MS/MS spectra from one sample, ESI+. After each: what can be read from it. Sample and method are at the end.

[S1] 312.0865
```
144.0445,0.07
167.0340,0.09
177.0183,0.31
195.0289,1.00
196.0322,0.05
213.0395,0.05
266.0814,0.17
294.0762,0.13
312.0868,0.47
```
Likely formula C17H13NO5 ([M+H]+, ion C17H14NO5+). (p = 0.93). It comes off at 4.6 min.
Assigned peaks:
- 144.0445 = C9H6NO+
- 167.0340 = C8H7O4+
- 177.0183 = C9H5O4+
- 195.0289 = C9H7O5+
- 266.0814 = C16H12NO3+
- 294.0762 = C17H12NO4+
- 312.0868 = C17H14NO5+ precursor

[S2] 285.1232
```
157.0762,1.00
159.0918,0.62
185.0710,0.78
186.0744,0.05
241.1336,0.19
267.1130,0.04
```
Likely formula C16H16N2O3 ([M+H]+, ion C16H17N2O3+). (p = 0.87). It comes off at 4.7 min.
Chance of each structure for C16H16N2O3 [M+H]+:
- CC(C)=CC(=O)NC(=Cc1c[nH]c2ccccc12)C(=O)O: 0.18
- not listed: 0.82
Assigned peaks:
- 157.0762 = C10H9N2+
- 159.0918 = C10H11N2+
- 185.0710 = C11H9N2O+
- 241.1336 = C15H17N2O+
- 267.1130 = C16H15N2O2+

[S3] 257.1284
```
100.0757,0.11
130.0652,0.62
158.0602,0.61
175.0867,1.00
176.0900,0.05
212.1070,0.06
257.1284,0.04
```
Composition C15H17N2O2+; not identified further. (p = 0.98). It comes off at 4.9 min.
Assigned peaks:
- 100.0757 = C5H10NO+
- 130.0652 = C9H8N+
- 158.0602 = C10H8NO+
- 175.0867 = C10H11N2O+
- 212.1070 = C14H14NO+
- 257.1284 = C15H17N2O2+ precursor

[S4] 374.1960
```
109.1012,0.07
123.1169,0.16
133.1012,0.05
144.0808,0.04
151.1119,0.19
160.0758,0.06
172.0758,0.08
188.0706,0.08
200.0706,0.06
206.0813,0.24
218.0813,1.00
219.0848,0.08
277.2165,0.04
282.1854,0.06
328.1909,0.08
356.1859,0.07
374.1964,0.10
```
Likely formula C21H27NO5 ([M+H]+, ion C21H28NO5+). (p = 0.85). It comes off at 5.6 min.
Assigned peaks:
- 109.1012 = C8H13+
- 123.1169 = C9H15+
- 133.1012 = C10H13+
- 144.0808 = C10H10N+
- 151.1119 = C10H15O+
- 160.0758 = C10H10NO+
- 172.0758 = C11H10NO+
- 188.0706 = C11H10NO2+
- 200.0706 = C12H10NO2+
- 206.0813 = C11H12NO3+
- 218.0813 = C12H12NO3+
- 282.1854 = C19H24NO+
- 328.1909 = C20H26NO3+
- 356.1859 = C21H26NO4+
- 374.1964 = C21H28NO5+ precursor

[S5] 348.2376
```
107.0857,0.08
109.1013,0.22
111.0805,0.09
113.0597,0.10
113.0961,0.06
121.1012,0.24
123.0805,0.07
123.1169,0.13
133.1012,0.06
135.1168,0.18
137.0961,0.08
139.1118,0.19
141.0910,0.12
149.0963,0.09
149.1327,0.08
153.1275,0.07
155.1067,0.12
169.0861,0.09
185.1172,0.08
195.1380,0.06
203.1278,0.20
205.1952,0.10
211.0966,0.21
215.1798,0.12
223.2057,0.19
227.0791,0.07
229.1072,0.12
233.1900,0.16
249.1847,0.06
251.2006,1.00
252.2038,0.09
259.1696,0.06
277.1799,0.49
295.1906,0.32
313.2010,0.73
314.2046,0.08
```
Likely formula C17H30O6 ([M+NH4]+, ion C17H34NO6+). (p = 0.97). It comes off at 5.6 min.
Assigned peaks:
- 107.0857 = C8H11+
- 109.1013 = C8H13+
- 111.0805 = C7H11O+
- 113.0597 = C6H9O2+
- 113.0961 = C7H13O+
- 121.1012 = C9H13+
- 123.0805 = C8H11O+
- 123.1169 = C9H15+
- 133.1012 = C10H13+
- 135.1168 = C10H15+
- 137.0961 = C9H13O+
- 139.1118 = C9H15O+
- 141.0910 = C8H13O2+
- 149.0963 = C10H13O+
- 149.1327 = C11H17+
- 153.1275 = C10H17O+
- 155.1067 = C9H15O2+
- 169.0861 = C9H13O3+
- 185.1172 = C10H17O3+
- 203.1278 = C10H19O4+
- 205.1952 = C15H25+
- 215.1798 = C16H23+
- 223.2057 = C15H27O+
- 233.1900 = C16H25O+
- 249.1847 = C16H25O2+
- 251.2006 = C16H27O2+
- 259.1696 = C17H23O2+
- 277.1799 = C17H25O3+
- 295.1906 = C17H27O4+
- 313.2010 = C17H29O5+

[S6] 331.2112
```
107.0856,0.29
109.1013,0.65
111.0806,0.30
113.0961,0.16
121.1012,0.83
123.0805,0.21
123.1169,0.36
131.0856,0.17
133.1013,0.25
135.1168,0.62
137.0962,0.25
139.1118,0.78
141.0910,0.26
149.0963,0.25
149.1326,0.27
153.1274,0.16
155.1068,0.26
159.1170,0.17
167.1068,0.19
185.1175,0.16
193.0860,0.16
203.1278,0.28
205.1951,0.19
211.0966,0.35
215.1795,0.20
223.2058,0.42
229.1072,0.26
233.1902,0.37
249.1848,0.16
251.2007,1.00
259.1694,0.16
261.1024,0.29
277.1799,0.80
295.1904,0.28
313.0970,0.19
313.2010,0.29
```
Likely formula C17H30O6 ([M+H]+, ion C17H31O6+). (p = 0.74). It comes off at 5.6 min.
Assigned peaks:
- 107.0856 = C8H11+
- 109.1013 = C8H13+
- 111.0806 = C7H11O+
- 113.0961 = C7H13O+
- 121.1012 = C9H13+
- 123.0805 = C8H11O+
- 123.1169 = C9H15+
- 131.0856 = C10H11+
- 133.1013 = C10H13+
- 135.1168 = C10H15+
- 137.0962 = C9H13O+
- 139.1118 = C9H15O+
- 141.0910 = C8H13O2+
- 149.0963 = C10H13O+
- 149.1326 = C11H17+
- 153.1274 = C10H17O+
- 155.1068 = C9H15O2+
- 159.1170 = C12H15+
- 167.1068 = C10H15O2+
- 185.1175 = C10H17O3+
- 203.1278 = C10H19O4+
- 205.1951 = C15H25+
- 215.1795 = C16H23+
- 223.2058 = C15H27O+
- 229.1072 = C11H17O5+
- 233.1902 = C16H25O+
- 249.1848 = C16H25O2+
- 251.2007 = C16H27O2+
- 259.1694 = C17H23O2+
- 277.1799 = C17H25O3+
- 295.1904 = C17H27O4+
- 313.2010 = C17H29O5+

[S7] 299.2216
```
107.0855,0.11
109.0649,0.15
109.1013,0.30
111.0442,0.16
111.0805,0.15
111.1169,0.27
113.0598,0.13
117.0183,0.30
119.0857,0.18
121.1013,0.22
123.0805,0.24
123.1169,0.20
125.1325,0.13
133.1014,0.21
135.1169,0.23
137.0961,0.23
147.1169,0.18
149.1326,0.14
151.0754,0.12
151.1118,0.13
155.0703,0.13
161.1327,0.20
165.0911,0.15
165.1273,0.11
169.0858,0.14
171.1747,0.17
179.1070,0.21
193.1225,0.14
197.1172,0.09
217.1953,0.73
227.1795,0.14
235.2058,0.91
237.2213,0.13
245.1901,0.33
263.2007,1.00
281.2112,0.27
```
Likely formula C17H30O4 ([M+H]+, ion C17H31O4+). (p = 0.84). It comes off at 6.5 min.
Assigned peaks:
- 107.0855 = C8H11+
- 109.0649 = C7H9O+
- 109.1013 = C8H13+
- 111.0442 = C6H7O2+
- 111.0805 = C7H11O+
- 111.1169 = C8H15+
- 113.0598 = C6H9O2+
- 117.0183 = C4H5O4+
- 119.0857 = C9H11+
- 121.1013 = C9H13+
- 123.0805 = C8H11O+
- 123.1169 = C9H15+
- 125.1325 = C9H17+
- 133.1014 = C10H13+
- 135.1169 = C10H15+
- 137.0961 = C9H13O+
- 147.1169 = C11H15+
- 149.1326 = C11H17+
- 151.0754 = C9H11O2+
- 151.1118 = C10H15O+
- 155.0703 = C8H11O3+
- 161.1327 = C12H17+
- 165.1273 = C11H17O+
- 169.0858 = C9H13O3+
- 171.1747 = C11H23O+
- 197.1172 = C11H17O3+
- 217.1953 = C16H25+
- 227.1795 = C17H23+
- 235.2058 = C16H27O+
- 237.2213 = C16H29O+
- 245.1901 = C17H25O+
- 263.2007 = C17H27O2+
- 281.2112 = C17H29O3+

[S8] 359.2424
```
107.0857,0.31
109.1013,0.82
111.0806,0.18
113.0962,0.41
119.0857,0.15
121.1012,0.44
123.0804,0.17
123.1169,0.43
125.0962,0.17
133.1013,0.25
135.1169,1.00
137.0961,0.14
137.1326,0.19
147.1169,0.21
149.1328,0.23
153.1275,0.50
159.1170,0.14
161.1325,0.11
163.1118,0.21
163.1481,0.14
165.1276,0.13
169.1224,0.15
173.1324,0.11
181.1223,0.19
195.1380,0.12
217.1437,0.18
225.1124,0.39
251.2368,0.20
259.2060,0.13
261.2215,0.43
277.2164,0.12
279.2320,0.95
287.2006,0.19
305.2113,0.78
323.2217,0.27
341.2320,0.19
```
Best ion formula, uncertain: C19H35O6+. This ion alone may not settle the call. (p = 0.81). It comes off at 6.6 min.
Assigned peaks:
- 107.0857 = C8H11+
- 109.1013 = C8H13+
- 111.0806 = C7H11O+
- 113.0962 = C7H13O+
- 119.0857 = C9H11+
- 121.1012 = C9H13+
- 123.0804 = C8H11O+
- 123.1169 = C9H15+
- 125.0962 = C8H13O+
- 133.1013 = C10H13+
- 135.1169 = C10H15+
- 137.0961 = C9H13O+
- 137.1326 = C10H17+
- 147.1169 = C11H15+
- 149.1328 = C11H17+
- 153.1275 = C10H17O+
- 159.1170 = C12H15+
- 161.1325 = C12H17+
- 163.1118 = C11H15O+
- 163.1481 = C12H19+
- 165.1276 = C11H17O+
- 169.1224 = C10H17O2+
- 173.1324 = C13H17+
- 181.1223 = C11H17O2+
- 195.1380 = C12H19O2+
- 217.1437 = C11H21O4+
- 251.2368 = C17H31O+
- 259.2060 = C18H27O+
- 261.2215 = C18H29O+
- 277.2164 = C18H29O2+
- 279.2320 = C18H31O2+
- 287.2006 = C19H27O2+
- 305.2113 = C19H29O3+
- 323.2217 = C19H31O4+
- 341.2320 = C19H33O5+

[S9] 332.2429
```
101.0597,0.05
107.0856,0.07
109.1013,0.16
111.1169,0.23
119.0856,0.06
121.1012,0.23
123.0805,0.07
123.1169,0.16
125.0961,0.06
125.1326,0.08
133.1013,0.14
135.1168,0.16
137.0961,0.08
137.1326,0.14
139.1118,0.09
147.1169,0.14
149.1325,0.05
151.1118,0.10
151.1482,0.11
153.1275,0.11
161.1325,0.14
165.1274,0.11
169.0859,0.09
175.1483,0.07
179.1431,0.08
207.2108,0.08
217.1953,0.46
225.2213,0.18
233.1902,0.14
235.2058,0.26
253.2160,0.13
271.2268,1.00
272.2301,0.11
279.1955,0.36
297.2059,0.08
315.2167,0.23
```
Best ion formula, uncertain: C17H34NO5+. (p = 0.89). It comes off at 6.7 min.
Assigned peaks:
- 101.0597 = C5H9O2+
- 107.0856 = C8H11+
- 109.1013 = C8H13+
- 111.1169 = C8H15+
- 119.0856 = C9H11+
- 121.1012 = C9H13+
- 123.0805 = C8H11O+
- 123.1169 = C9H15+
- 125.0961 = C8H13O+
- 125.1326 = C9H17+
- 133.1013 = C10H13+
- 135.1168 = C10H15+
- 137.0961 = C9H13O+
- 137.1326 = C10H17+
- 139.1118 = C9H15O+
- 147.1169 = C11H15+
- 149.1325 = C11H17+
- 151.1118 = C10H15O+
- 151.1482 = C11H19+
- 153.1275 = C10H17O+
- 161.1325 = C12H17+
- 165.1274 = C11H17O+
- 169.0859 = C9H13O3+
- 175.1483 = C13H19+
- 179.1431 = C12H19O+
- 207.2108 = C15H27+
- 217.1953 = C16H25+
- 225.2213 = C15H29O+
- 233.1902 = C16H25O+
- 235.2058 = C16H27O+
- 253.2160 = C16H29O2+
- 271.2268 = C16H31O3+
- 279.1955 = C17H27O3+
- 297.2059 = C17H29O4+
- 315.2167 = C17H31O5+

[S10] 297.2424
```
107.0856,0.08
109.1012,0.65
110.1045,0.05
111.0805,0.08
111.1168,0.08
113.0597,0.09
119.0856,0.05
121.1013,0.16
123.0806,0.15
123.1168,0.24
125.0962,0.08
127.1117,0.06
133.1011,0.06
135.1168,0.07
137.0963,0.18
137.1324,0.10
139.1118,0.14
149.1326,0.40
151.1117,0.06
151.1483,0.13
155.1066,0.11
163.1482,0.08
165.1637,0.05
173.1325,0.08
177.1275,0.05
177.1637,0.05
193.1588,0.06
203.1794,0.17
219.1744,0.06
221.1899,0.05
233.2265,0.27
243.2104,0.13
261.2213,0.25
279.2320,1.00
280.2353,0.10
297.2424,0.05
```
Composition C18H33O3+; not identified further. (p = 1.00). It comes off at 7.3 min.
Assigned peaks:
- 107.0856 = C8H11+
- 109.1012 = C8H13+
- 111.0805 = C7H11O+
- 111.1168 = C8H15+
- 113.0597 = C6H9O2+
- 119.0856 = C9H11+
- 121.1013 = C9H13+
- 123.0806 = C8H11O+
- 123.1168 = C9H15+
- 125.0962 = C8H13O+
- 127.1117 = C8H15O+
- 133.1011 = C10H13+
- 135.1168 = C10H15+
- 137.0963 = C9H13O+
- 137.1324 = C10H17+
- 139.1118 = C9H15O+
- 149.1326 = C11H17+
- 151.1117 = C10H15O+
- 151.1483 = C11H19+
- 155.1066 = C9H15O2+
- 163.1482 = C12H19+
- 165.1637 = C12H21+
- 177.1637 = C13H21+
- 193.1588 = C13H21O+
- 203.1794 = C15H23+
- 219.1744 = C15H23O+
- 221.1899 = C15H25O+
- 233.2265 = C17H29+
- 243.2104 = C18H27+
- 261.2213 = C18H29O+
- 279.2320 = C18H31O2+
- 297.2424 = C18H33O3+ precursor

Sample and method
Source: Streptomyces sp.
Acquired on: Q Exactive
Study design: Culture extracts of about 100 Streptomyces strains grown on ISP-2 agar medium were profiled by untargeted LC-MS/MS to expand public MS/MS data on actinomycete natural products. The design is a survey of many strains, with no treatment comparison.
Run details: material: culture extract; time: 14 days; extract: methanol; method: C18 reversed phase, positive mode DDA, Q Exactive; medium: ISP-2 agar
Study: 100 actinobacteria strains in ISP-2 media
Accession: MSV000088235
